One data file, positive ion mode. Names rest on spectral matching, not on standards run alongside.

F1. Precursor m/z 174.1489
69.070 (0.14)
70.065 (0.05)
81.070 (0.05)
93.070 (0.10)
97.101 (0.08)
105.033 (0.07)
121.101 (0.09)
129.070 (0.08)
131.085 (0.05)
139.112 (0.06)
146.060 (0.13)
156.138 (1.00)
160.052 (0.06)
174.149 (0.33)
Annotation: Composition C9H20NO2+; not identified further. Retention time: 117 s.
Annotated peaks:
  m/z 69.070 C5H9+
  m/z 70.065 C4H8N+
  m/z 81.070 C6H9+
  m/z 93.070 C7H9+
  m/z 97.101 C7H13+
  m/z 121.101 C9H13+
  m/z 139.112 C9H15O+
  m/z 156.138 C9H18NO+
  m/z 174.149 precursor

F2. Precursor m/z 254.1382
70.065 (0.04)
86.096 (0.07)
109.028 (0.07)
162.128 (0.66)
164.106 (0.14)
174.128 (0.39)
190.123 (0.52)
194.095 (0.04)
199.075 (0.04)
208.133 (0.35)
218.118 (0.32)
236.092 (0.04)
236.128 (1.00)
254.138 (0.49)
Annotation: Ion C13H20NO4+, likely [M+H]+ of C13H19NO4; structure open. Retention time: 118 s.
Annotated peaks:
  m/z 86.096 C5H12N+
  m/z 109.028 C6H5O2+
  m/z 162.128 C11H16N+
  m/z 164.106 C10H14NO+
  m/z 174.128 C12H16N+
  m/z 190.123 C12H16NO+
  m/z 208.133 C12H18NO2+
  m/z 218.118 C13H16NO2+
  m/z 236.128 C13H18NO3+
  m/z 254.138 precursor

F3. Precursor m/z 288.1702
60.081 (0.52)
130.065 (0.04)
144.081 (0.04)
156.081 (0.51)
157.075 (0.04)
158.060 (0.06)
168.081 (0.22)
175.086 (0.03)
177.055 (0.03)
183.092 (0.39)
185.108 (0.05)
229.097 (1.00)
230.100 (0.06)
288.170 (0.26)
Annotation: Tentative composition C16H22N3O2+. Retention time: 124 s.
Annotated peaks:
  m/z 60.081 C3H10N+
  m/z 156.081 C11H10N+
  m/z 158.060 C10H8NO+
  m/z 168.081 C12H10N+
  m/z 183.092 C12H11N2+
  m/z 185.108 C12H13N2+
  m/z 229.097 C13H13N2O2+
  m/z 288.170 precursor
Structure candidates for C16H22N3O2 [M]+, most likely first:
  C[N+](C)(C)CC1NC(C(=O)O)Cc2c1[nH]c1ccccc21 (in silico): 0.20
  something else: 0.80

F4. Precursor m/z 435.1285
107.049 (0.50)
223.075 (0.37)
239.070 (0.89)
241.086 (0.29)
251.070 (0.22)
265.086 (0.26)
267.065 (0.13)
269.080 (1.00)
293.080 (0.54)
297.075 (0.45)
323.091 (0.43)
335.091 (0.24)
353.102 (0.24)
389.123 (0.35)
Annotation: Composition C21H23O10+; not identified further. Retention time: 124 s.
Annotated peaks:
  m/z 107.049 C7H7O+
  m/z 223.075 C15H11O2+
  m/z 239.070 C15H11O3+
  m/z 241.086 C15H13O3+
  m/z 251.070 C16H11O3+
  m/z 265.086 C17H13O3+
  m/z 267.065 C16H11O4+
  m/z 269.080 C16H13O4+
  m/z 293.080 C18H13O4+
  m/z 297.075 C17H13O5+
  m/z 323.091 C19H15O5+
  m/z 335.091 C20H15O5+
  m/z 353.102 C20H17O6+
  m/z 389.123 C20H21O8+

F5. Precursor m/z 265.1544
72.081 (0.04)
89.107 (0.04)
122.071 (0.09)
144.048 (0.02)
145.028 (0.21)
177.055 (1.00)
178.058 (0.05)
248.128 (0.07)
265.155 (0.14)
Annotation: C14H20N2O3, seen as [M+H]+. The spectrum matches Feruloylputrescine, COc1cc(C=CC(=O)NCCCCN)ccc1O (MSI level 2). Stereochemistry is not determined. Compound class: Phenylpropanoids and polyketides > Cinnamic acids and derivatives. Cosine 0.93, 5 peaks. Retention time: 111 s.
Annotated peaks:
  m/z 72.081 C4H10N+ (piece *CCCCN)
  m/z 89.107 C4H13N2+ (piece *NCCCCN)
  m/z 145.028 C9H5O2+
  m/z 177.055 C10H9O3+ feruloyl acylium
  m/z 248.128 C14H18NO3+
  m/z 265.155 precursor

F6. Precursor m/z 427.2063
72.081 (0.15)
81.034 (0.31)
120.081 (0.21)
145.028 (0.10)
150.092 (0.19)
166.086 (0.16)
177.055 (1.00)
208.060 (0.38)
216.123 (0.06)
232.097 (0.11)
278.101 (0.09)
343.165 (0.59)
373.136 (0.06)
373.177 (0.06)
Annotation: Ion C20H31N2O8+, likely [M+H]+ of C20H30N2O8; structure open. Retention time: 113 s.
Annotated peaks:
  m/z 72.081 C4H10N+
  m/z 81.034 C5H5O+
  m/z 120.081 C8H10N+
  m/z 145.028 C9H5O2+
  m/z 150.092 C9H12NO+
  m/z 166.086 C9H12NO2+
  m/z 177.055 C10H9O3+
  m/z 208.060 C10H10NO4+
  m/z 216.123 C10H18NO4+
  m/z 232.097 C13H14NO3+
  m/z 278.101 C14H16NO5+
  m/z 343.165 C19H23N2O4+
Structure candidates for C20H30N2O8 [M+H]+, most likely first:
  COc1cc(C=CC(=O)NCCCCNCC(=O)C(O)C(O)C(O)CO)ccc1O (in silico): 0.18
  something else: 0.82

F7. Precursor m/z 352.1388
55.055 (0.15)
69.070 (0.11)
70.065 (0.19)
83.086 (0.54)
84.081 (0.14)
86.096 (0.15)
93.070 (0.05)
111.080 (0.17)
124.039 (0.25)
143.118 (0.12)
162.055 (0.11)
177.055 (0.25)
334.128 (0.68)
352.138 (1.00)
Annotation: Tentative composition C17H22NO7+. Retention time: 123 s.
Annotated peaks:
  m/z 55.055 C4H7+
  m/z 69.070 C5H9+
  m/z 70.065 C4H8N+
  m/z 83.086 C6H11+
  m/z 84.081 C5H10N+
  m/z 86.096 C5H12N+
  m/z 93.070 C7H9+
  m/z 111.080 C7H11O+
  m/z 124.039 C6H6NO2+
  m/z 162.055 C9H8NO2+
  m/z 177.055 C10H9O3+
  m/z 334.128 C17H20NO6+
  m/z 352.138 precursor

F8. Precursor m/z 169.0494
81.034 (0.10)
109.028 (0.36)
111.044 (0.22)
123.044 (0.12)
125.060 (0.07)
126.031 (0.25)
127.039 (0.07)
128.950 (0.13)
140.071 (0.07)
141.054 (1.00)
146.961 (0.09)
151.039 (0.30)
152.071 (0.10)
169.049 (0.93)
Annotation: Ion C8H9O4+, likely [M+H]+ of C8H8O4; structure open. Retention time: 105 s.
Annotated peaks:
  m/z 81.034 C5H5O+
  m/z 109.028 C6H5O2+
  m/z 111.044 C6H7O2+
  m/z 123.044 C7H7O2+
  m/z 125.060 C7H9O2+
  m/z 126.031 C6H6O3+•
  m/z 127.039 C6H7O3+
  m/z 141.054 C7H9O3+
  m/z 151.039 C8H7O3+
  m/z 169.049 precursor
Structure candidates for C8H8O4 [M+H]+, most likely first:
  2,6-Dimethoxyquinone, COC1=CC(=O)C=C(OC)C1=O: 0.30
  2,5-Dimethoxy-1,4-benzoquinone, COC1=CC(=O)C(OC)=CC1=O: 0.17
  4,5-dimethoxycyclohexa-3,5-diene-1,2-dione, COC1=CC(=O)C(=O)C=C1OC: 0.09
  3,5-dimethoxycyclohexa-3,5-diene-1,2-dione, COC1=CC(=O)C(=O)C(OC)=C1: 0.05
  something else: 0.39

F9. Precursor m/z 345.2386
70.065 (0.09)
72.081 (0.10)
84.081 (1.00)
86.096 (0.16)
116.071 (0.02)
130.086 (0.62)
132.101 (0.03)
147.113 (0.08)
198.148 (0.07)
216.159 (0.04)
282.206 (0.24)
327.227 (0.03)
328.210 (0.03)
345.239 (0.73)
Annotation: Ion C17H33N2O5+, likely [M+H]+ of C17H32N2O5; structure open. Retention time: 123 s.
Annotated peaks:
  m/z 70.065 C4H8N+
  m/z 72.081 C4H10N+
  m/z 84.081 C5H10N+
  m/z 86.096 C5H12N+
  m/z 130.086 C6H12NO2+
  m/z 147.113 C6H15N2O2+
  m/z 198.148 C11H20NO2+
  m/z 216.159 C11H22NO3+
  m/z 282.206 C16H28NO3+
  m/z 345.239 precursor
Structure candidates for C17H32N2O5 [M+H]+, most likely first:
  NCCCCC(NC(=O)CCCCCCCCCC(=O)O)C(=O)O (in silico): 0.15
  something else: 0.85

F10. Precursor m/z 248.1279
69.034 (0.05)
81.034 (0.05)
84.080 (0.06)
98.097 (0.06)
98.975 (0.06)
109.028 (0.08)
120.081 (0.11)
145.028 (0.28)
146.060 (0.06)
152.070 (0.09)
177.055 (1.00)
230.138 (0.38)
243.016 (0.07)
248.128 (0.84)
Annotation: Composition C14H18NO3+; not identified further. Class: Cinnamic acids and derivatives. Retention time: 116 s.
Annotated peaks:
  m/z 69.034 C4H5O+
  m/z 81.034 C5H5O+
  m/z 84.080 C5H10N+
  m/z 98.097 C6H12N+
  m/z 109.028 C6H5O2+
  m/z 120.081 C8H10N+
  m/z 145.028 C9H5O2+
  m/z 146.060 C9H8NO+
  m/z 152.070 C8H10NO2+
  m/z 177.055 C10H9O3+
  m/z 248.128 precursor
Structure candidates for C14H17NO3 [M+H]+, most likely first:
  COc1cc(C=CC(=O)N2CCCC2)ccc1O: 0.45
  something else: 0.55

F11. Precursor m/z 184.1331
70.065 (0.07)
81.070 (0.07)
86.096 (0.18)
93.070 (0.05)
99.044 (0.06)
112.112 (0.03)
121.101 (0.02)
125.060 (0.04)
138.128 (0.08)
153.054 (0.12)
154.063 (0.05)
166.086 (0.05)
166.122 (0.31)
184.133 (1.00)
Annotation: Composition C10H18NO2+; not identified further. Retention time: 112 s.
Annotated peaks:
  m/z 70.065 C4H8N+
  m/z 81.070 C6H9+
  m/z 86.096 C5H12N+
  m/z 93.070 C7H9+
  m/z 99.044 C5H7O2+
  m/z 112.112 C7H14N+
  m/z 121.101 C9H13+
  m/z 125.060 C7H9O2+
  m/z 138.128 C9H16N+
  m/z 166.122 C10H16NO+
  m/z 184.133 precursor

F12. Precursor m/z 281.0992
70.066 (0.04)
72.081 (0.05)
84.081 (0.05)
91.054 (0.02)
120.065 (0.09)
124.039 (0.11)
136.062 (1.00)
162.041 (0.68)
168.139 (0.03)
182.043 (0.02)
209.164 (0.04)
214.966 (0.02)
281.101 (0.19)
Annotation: Ion C10H13N6O4+, likely [M+H]+ of C10H12N6O4; structure open. Retention time: 118 s.
Annotated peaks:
  m/z 72.081 C4H10N+
  m/z 84.081 C5H10N+
  m/z 120.065 C4H10NO3+
  m/z 124.039 C6H6NO2+
  m/z 136.062 C5H6N5+
  m/z 162.041 C6H4N5O+
  m/z 281.101 precursor
Structure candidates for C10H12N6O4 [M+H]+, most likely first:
  3-hydroxy-2-(7H-purin-6-ylcarbamoylamino)butanoic acid, CC(O)C(NC(=O)Nc1ncnc2nc[nH]c12)C(=O)O: 0.45
  something else: 0.55

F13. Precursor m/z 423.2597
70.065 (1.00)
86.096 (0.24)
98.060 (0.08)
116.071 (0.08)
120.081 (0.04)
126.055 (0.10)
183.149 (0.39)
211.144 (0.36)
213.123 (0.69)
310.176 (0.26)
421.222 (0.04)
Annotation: Ion C21H35N4O5+, likely [M+H]+ of C21H34N4O5; structure open. Class: Polypeptides. Retention time: 109 s.
Annotated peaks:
  m/z 70.065 C4H8N+
  m/z 86.096 C5H12N+
  m/z 98.060 C5H8NO+
  m/z 116.071 C5H10NO2+
  m/z 120.081 C8H10N+
  m/z 126.055 C6H8NO2+
  m/z 183.149 C10H19N2O+
  m/z 211.144 C11H19N2O2+
  m/z 213.123 C10H17N2O3+
  m/z 310.176 C15H24N3O4+
Structure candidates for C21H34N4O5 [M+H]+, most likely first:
  CC(C)CC(N)C(=O)N1CCCC1C(=O)N1CCCC1C(=O)N1CCCC1C(=O)O (in silico): 0.12
  CCC(C)C(N)C(=O)N1CCCC1C(=O)N1CCCC1C(=O)N1CCCC1C(=O)O (in silico): 0.09
  something else: 0.79

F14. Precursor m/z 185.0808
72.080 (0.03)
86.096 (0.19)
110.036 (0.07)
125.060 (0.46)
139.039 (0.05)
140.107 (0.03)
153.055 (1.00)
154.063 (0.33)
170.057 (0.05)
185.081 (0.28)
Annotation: [M+H]+, C9H12O4, COc1cc(O)cc(OC)c1OC, 3,4,5-Trimethoxyphenol [level 2] Stereochemistry is not determined. Compound class: Phenols. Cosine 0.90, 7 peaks. Retention time: 120 s.
Annotated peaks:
  m/z 125.060 C7H9O2+
  m/z 139.039 C7H7O3+
  m/z 153.055 C8H9O3+
  m/z 154.063 C8H10O3+•
  m/z 185.081 precursor

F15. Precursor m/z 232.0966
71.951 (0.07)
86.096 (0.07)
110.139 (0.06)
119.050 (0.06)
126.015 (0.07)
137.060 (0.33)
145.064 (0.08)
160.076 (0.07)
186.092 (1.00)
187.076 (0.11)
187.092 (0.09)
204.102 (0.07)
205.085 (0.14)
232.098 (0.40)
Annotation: Composition C13H14NO3+; not identified further. Retention time: 110 s.
Annotated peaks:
  m/z 119.050 C8H7O+
  m/z 137.060 C8H9O2+
  m/z 145.064 C10H9O+
  m/z 160.076 C10H10NO+
  m/z 186.092 C12H12NO+
  m/z 187.076 C12H11O2+
  m/z 204.102 C12H14NO2+
  m/z 205.085 C12H13O3+
  m/z 232.098 precursor

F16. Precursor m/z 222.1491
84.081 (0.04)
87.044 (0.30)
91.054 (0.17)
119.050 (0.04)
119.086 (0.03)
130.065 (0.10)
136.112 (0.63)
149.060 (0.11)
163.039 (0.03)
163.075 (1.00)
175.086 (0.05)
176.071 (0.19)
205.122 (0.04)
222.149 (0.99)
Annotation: Composition C13H20NO2+; not identified further. Retention time: 122 s.
Annotated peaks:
  m/z 87.044 C4H7O2+
  m/z 91.054 C7H7+
  m/z 136.112 C9H14N+
  m/z 149.060 C9H9O2+
  m/z 163.075 C10H11O2+
  m/z 222.149 precursor

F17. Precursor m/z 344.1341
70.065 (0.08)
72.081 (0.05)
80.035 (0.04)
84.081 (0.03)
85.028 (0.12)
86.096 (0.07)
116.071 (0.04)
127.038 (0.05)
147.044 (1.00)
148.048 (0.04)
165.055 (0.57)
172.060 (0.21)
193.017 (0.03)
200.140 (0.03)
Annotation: Composition C15H22NO8+; not identified further. Retention time: 109 s.
Annotated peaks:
  m/z 85.028 C4H5O2+
  m/z 127.038 C6H7O3+
  m/z 147.044 C9H7O2+
  m/z 165.055 C9H9O3+
  m/z 172.060 C7H10NO4+

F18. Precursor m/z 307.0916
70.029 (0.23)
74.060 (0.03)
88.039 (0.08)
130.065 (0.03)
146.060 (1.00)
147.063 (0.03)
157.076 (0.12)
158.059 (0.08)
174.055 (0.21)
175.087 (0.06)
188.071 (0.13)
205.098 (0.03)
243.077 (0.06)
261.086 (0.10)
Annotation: Ion C14H15N2O6+, likely [M+H]+ of C14H14N2O6; structure open. Class: Carboxylic acids and derivatives. Retention time: 110 s.
Annotated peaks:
  m/z 70.029 C3H4NO+
  m/z 88.039 C3H6NO2+
  m/z 146.060 C9H8NO+
  m/z 157.076 C10H9N2+
  m/z 158.059 C10H8NO+
  m/z 174.055 C10H8NO2+
  m/z 175.087 C10H11N2O+
  m/z 188.071 C11H10NO2+
  m/z 243.077 C13H11N2O3+
  m/z 261.086 C13H13N2O4+
Structure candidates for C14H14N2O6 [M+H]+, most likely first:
  2-oxindole-3-acetyl-aspartic acid, O=C(O)CC(NC(=O)CC1C(=O)Nc2ccccc21)C(=O)O: 0.15
  O=C(O)CC(NC(=O)Cc1c[nH]c2ccc(O)cc12)C(=O)O (in silico): 0.03
  something else: 0.82

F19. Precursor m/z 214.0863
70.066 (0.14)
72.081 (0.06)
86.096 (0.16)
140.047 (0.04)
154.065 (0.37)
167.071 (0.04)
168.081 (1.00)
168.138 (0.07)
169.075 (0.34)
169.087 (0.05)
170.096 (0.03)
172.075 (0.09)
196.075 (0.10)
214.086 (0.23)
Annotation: Composition C13H12NO2+; not identified further. Retention time: 114 s.
Annotated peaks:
  m/z 154.065 C11H8N+
  m/z 168.081 C12H10N+
  m/z 172.075 C11H10NO+
  m/z 196.075 C13H10NO+
  m/z 214.086 precursor

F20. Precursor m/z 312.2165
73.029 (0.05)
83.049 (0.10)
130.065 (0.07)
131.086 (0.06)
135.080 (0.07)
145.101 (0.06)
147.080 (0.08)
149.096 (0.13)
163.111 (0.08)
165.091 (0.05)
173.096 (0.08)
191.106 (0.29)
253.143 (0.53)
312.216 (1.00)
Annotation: Ion C17H30NO4+, likely [M]+ of C17H30NO4; structure open. Retention time: 125 s.
Annotated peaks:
  m/z 73.029 C3H5O2+
  m/z 83.049 C5H7O+
  m/z 130.065 C9H8N+
  m/z 131.086 C10H11+
  m/z 135.080 C9H11O+
  m/z 145.101 C11H13+
  m/z 147.080 C10H11O+
  m/z 149.096 C10H13O+
  m/z 163.111 C11H15O+
  m/z 165.091 C10H13O2+
  m/z 253.143 C14H21O4+
  m/z 312.216 precursor
Structure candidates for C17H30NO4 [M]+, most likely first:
  C[N+](C)(C)CCOC(=O)CC1CCC(=O)C1CC=CCCO (in silico): 0.11
  something else: 0.89

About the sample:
Source given for the study: C57BL/6N
Acquired on: Q Exactive
Material: control food
Method: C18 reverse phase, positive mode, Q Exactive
Latitude and longitude as deposited: 42.06 N, 87.67 W
Time: post stress
Extract: methanol-water (1:1)
Project: ONR Primary - Stool
Tags: sleep, GNPS, ONR, Stool, Metabolomics
